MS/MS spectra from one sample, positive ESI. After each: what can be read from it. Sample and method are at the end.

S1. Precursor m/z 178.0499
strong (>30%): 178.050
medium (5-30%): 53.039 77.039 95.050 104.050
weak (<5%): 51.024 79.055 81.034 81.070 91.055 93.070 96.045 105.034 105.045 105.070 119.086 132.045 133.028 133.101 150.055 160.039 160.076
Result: Ion C9H8NO3+, likely [M+H]+ of C9H7NO3; structure open. Collision energy 27.5.
Peak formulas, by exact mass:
51.024 C4H3+ (loss of C5H5NO3)
53.039 C4H5+ (loss of C5H3NO3)
77.039 C6H5+ (loss of C3H3NO3)
79.055 C6H7+ (loss of C3HNO3)
81.034 C5H5O+ (loss of C4H3NO2)
91.055 C7H7+ (loss of C2HNO3)
95.050 C6H7O+ (loss of C3HNO2)
96.045 C5H6NO+ (loss of C4H2O2)
104.050 C7H6N+ (loss of C2H2O3)
105.034 C7H5O+ (loss of C2H3NO2)
132.045 C8H6NO+ (loss of CH2O2)
133.028 C8H5O2+ (loss of CH3NO)
150.055 C8H8NO2+ (loss of CO)
160.039 C9H6NO2+ (loss of H2O)
178.050 precursor

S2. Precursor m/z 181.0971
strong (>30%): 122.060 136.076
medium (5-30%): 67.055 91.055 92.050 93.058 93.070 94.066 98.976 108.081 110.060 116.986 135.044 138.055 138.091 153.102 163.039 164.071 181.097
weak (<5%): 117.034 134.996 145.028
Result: Ion formula C9H13N2O2+; adduct and structure open. Collision energy 27.5.
Peak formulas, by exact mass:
67.055 C5H7+ (loss of C4H6N2O2)
91.055 C7H7+ (loss of C2H6N2O2)
92.050 C6H6N+ (loss of C3H7NO2)
93.058 C6H7N+•
93.070 C7H9+ (loss of C2H4N2O2)
94.066 C6H8N+ (loss of C3H5NO2)
108.081 C7H10N+ (loss of C2H3NO2)
110.060 C6H8NO+ (loss of C3H5NO)
117.034 C8H5O+ (loss of CH8N2O)
122.060 C7H8NO+ (loss of C2H5NO)
135.044 C8H7O2+ (loss of CH6N2)
136.076 C8H10NO+ (loss of CH3NO)
138.055 C7H8NO2+ (loss of C2H5N)
138.091 C8H12NO+ (loss of HNCO)
153.102 C8H13N2O+ (loss of CO)
164.071 C9H10NO2+ (loss of NH3)
181.097 precursor

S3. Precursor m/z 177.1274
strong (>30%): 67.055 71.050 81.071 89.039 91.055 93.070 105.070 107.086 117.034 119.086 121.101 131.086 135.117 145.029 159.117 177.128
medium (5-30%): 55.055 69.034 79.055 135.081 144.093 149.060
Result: Ion formula C12H17O+; adduct and structure open. Collision energy 27.5.
Peak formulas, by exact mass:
55.055 C4H7+ (loss of C8H10O)
67.055 C5H7+ (loss of C7H10O)
69.034 C4H5O+ (loss of C8H12)
71.050 C4H7O+ (loss of C8H10)
79.055 C6H7+ (loss of C6H10O)
81.071 C6H9+ (loss of C6H8O)
89.039 C7H5+ (loss of C5H12O)
91.055 C7H7+ (loss of C5H10O)
93.070 C7H9+ (loss of C5H8O)
105.070 C8H9+ (loss of C4H8O)
107.086 C8H11+ (loss of C4H6O)
119.086 C9H11+ (loss of C3H6O)
121.101 C9H13+ (loss of C3H4O)
131.086 C10H11+ (loss of C2H6O)
135.081 C9H11O+ (loss of C3H6)
135.117 C10H15+ (loss of C2H2O)
144.093 C11H12+•
159.117 C12H15+ (loss of H2O)
177.128 precursor

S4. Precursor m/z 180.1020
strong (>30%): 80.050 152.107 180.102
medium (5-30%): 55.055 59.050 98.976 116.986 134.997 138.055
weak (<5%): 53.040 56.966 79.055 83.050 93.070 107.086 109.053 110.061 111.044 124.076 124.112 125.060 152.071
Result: Ion formula C10H14NO2+; adduct and structure open. Collision energy 27.5.
Peak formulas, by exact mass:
55.055 C4H7+ (loss of C6H7NO2)
59.050 C3H7O+ (loss of C7H7NO)
80.050 C5H6N+ (loss of C5H8O2)
111.044 C6H7O2+ (loss of C4H7N)
124.076 C7H10NO+ (loss of C3H4O)
138.055 C7H8NO2+ (loss of C3H6)
152.107 C9H14NO+ (loss of CO)
180.102 precursor

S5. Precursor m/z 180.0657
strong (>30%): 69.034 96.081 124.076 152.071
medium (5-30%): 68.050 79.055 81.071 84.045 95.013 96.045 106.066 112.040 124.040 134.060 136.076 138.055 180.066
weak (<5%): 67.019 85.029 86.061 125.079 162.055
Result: Ion formula C9H10NO3+; adduct and structure open. Collision energy 27.5.
Peak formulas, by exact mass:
67.019 C4H3O+ (loss of C5H7NO2)
68.050 C4H6N+ (loss of C5H4O3)
69.034 C4H5O+ (loss of C5H5NO2)
79.055 C6H7+ (loss of C3H3NO3)
81.071 C6H9+ (loss of C3HNO3)
84.045 C4H6NO+ (loss of C5H4O2)
85.029 C4H5O2+ (loss of C5H5NO)
95.013 C5H3O2+ (loss of C4H7NO)
96.045 C5H6NO+ (loss of C4H4O2)
96.081 C6H10N+ (loss of C3O3)
106.066 C7H8N+ (loss of C2H2O3)
112.040 C5H6NO2+ (loss of C4H4O)
124.040 C6H6NO2+ (loss of C3H4O)
124.076 C7H10NO+ (loss of C2O2)
134.060 C8H8NO+ (loss of CH2O2)
136.076 C8H10NO+ (loss of CO2)
138.055 C7H8NO2+ (loss of C2H2O)
152.071 C8H10NO2+ (loss of CO)
162.055 C9H8NO2+ (loss of H2O)
180.066 precursor

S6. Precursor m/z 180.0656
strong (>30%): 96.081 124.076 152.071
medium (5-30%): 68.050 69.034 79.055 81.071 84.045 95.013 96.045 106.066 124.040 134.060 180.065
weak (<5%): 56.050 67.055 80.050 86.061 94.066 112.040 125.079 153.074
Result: Ion formula C9H10NO3+; adduct and structure open. Collision energy 27.5.
Peak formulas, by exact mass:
68.050 C4H6N+ (loss of C5H4O3)
69.034 C4H5O+ (loss of C5H5NO2)
79.055 C6H7+ (loss of C3H3NO3)
81.071 C6H9+ (loss of C3HNO3)
84.045 C4H6NO+ (loss of C5H4O2)
95.013 C5H3O2+ (loss of C4H7NO)
96.045 C5H6NO+ (loss of C4H4O2)
96.081 C6H10N+ (loss of C3O3)
106.066 C7H8N+ (loss of C2H2O3)
124.040 C6H6NO2+ (loss of C3H4O)
124.076 C7H10NO+ (loss of C2O2)
134.060 C8H8NO+ (loss of CH2O2)
152.071 C8H10NO2+ (loss of CO)
180.065 precursor

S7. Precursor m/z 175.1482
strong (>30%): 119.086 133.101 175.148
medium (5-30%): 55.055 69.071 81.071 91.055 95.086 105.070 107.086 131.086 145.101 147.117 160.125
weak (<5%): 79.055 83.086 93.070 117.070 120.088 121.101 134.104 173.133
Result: Ion formula C13H19+; adduct and structure open. Collision energy 27.5.
Peak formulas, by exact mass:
55.055 C4H7+ (loss of C9H12)
69.071 C5H9+ (loss of C8H10)
79.055 C6H7+ (loss of C7H12)
81.071 C6H9+ (loss of C7H10)
91.055 C7H7+ (loss of C6H12)
95.086 C7H11+ (loss of C6H8)
105.070 C8H9+ (loss of C5H10)
107.086 C8H11+ (loss of C5H8)
117.070 C9H9+ (loss of C4H10)
119.086 C9H11+ (loss of C4H8)
131.086 C10H11+ (loss of C3H8)
133.101 C10H13+ (loss of C3H6)
145.101 C11H13+ (loss of C2H6)
147.117 C11H15+ (loss of C2H4)
175.148 precursor
Candidates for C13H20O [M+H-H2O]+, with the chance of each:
2,5,5-trimethyl-1,3,6,7-tetrahydronaphthalen-2-ol, CC1(O)CC=C2C(=CCCC2(C)C)C1 0.12
CC1=CC2=CC(O)CC(C)(C)C2CC1 (in silico) 0.03
not listed 0.85

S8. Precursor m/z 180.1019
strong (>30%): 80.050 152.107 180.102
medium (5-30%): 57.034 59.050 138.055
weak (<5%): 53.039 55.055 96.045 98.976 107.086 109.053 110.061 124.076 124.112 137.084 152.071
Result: Ion formula C10H14NO2+; adduct and structure open. Collision energy 27.5.
Peak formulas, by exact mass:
55.055 C4H7+ (loss of C6H7NO2)
57.034 C3H5O+ (loss of C7H9NO)
59.050 C3H7O+ (loss of C7H7NO)
80.050 C5H6N+ (loss of C5H8O2)
138.055 C7H8NO2+ (loss of C3H6)
152.107 C9H14NO+ (loss of CO)
180.102 precursor

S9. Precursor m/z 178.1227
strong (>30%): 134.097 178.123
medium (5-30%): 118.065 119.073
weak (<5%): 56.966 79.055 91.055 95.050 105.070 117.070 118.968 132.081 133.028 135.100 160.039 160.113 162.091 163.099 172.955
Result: Ion C11H16NO+, likely [M+H]+ of C11H15NO; structure open. Collision energy 27.5.
Peak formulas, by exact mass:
105.070 C8H9+ (loss of C3H7NO)
118.065 C8H8N+ (loss of C3H8O)
119.073 C8H9N+•
134.097 C9H12N+ (loss of C2H4O)
178.123 precursor

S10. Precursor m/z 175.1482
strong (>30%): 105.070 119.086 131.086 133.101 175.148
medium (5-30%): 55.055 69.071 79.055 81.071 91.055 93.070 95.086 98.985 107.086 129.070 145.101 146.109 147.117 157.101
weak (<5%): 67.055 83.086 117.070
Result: Ion formula C13H19+; adduct and structure open. Collision energy 27.5.
Peak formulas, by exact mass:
55.055 C4H7+ (loss of C9H12)
67.055 C5H7+ (loss of C8H12)
69.071 C5H9+ (loss of C8H10)
79.055 C6H7+ (loss of C7H12)
81.071 C6H9+ (loss of C7H10)
91.055 C7H7+ (loss of C6H12)
93.070 C7H9+ (loss of C6H10)
95.086 C7H11+ (loss of C6H8)
105.070 C8H9+ (loss of C5H10)
107.086 C8H11+ (loss of C5H8)
117.070 C9H9+ (loss of C4H10)
119.086 C9H11+ (loss of C4H8)
131.086 C10H11+ (loss of C3H8)
133.101 C10H13+ (loss of C3H6)
145.101 C11H13+ (loss of C2H6)
147.117 C11H15+ (loss of C2H4)
175.148 precursor

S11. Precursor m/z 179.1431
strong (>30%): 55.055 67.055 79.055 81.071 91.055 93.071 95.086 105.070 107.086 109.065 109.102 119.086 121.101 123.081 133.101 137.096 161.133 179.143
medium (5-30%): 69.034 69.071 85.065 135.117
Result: Ion formula C12H19O+; adduct and structure open. Collision energy 27.5.
Peak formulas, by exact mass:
55.055 C4H7+ (loss of C8H12O)
67.055 C5H7+ (loss of C7H12O)
69.034 C4H5O+ (loss of C8H14)
69.071 C5H9+ (loss of C7H10O)
79.055 C6H7+ (loss of C6H12O)
81.071 C6H9+ (loss of C6H10O)
85.065 C5H9O+ (loss of C7H10)
91.055 C7H7+ (loss of C5H12O)
93.071 C7H9+ (loss of C5H10O)
95.086 C7H11+ (loss of C5H8O)
105.070 C8H9+ (loss of C4H10O)
107.086 C8H11+ (loss of C4H8O)
109.065 C7H9O+ (loss of C5H10)
109.102 C8H13+ (loss of C4H6O)
119.086 C9H11+ (loss of C3H8O)
121.101 C9H13+ (loss of C3H6O)
123.081 C8H11O+ (loss of C4H8)
133.101 C10H13+ (loss of C2H6O)
135.117 C10H15+ (loss of C2H4O)
137.096 C9H13O+ (loss of C3H6)
161.133 C12H17+ (loss of H2O)
179.143 precursor

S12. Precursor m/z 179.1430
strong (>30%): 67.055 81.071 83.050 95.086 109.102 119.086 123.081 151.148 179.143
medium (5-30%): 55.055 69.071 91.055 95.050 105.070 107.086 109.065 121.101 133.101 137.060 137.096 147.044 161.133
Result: Ion formula C12H19O+; adduct and structure open. Collision energy 27.5.
Peak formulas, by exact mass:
55.055 C4H7+ (loss of C8H12O)
67.055 C5H7+ (loss of C7H12O)
69.071 C5H9+ (loss of C7H10O)
81.071 C6H9+ (loss of C6H10O)
83.050 C5H7O+ (loss of C7H12)
91.055 C7H7+ (loss of C5H12O)
95.050 C6H7O+ (loss of C6H12)
95.086 C7H11+ (loss of C5H8O)
105.070 C8H9+ (loss of C4H10O)
107.086 C8H11+ (loss of C4H8O)
109.065 C7H9O+ (loss of C5H10)
109.102 C8H13+ (loss of C4H6O)
119.086 C9H11+ (loss of C3H8O)
121.101 C9H13+ (loss of C3H6O)
123.081 C8H11O+ (loss of C4H8)
133.101 C10H13+ (loss of C2H6O)
137.096 C9H13O+ (loss of C3H6)
151.148 C11H19+ (loss of CO)
161.133 C12H17+ (loss of H2O)
179.143 precursor

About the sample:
Organism listed for the study: Lygodium japonicum
Instrument: Q Exactive
Study: Reference metabolome of Lygodium japonicum, several tissues, redundant spectra removed
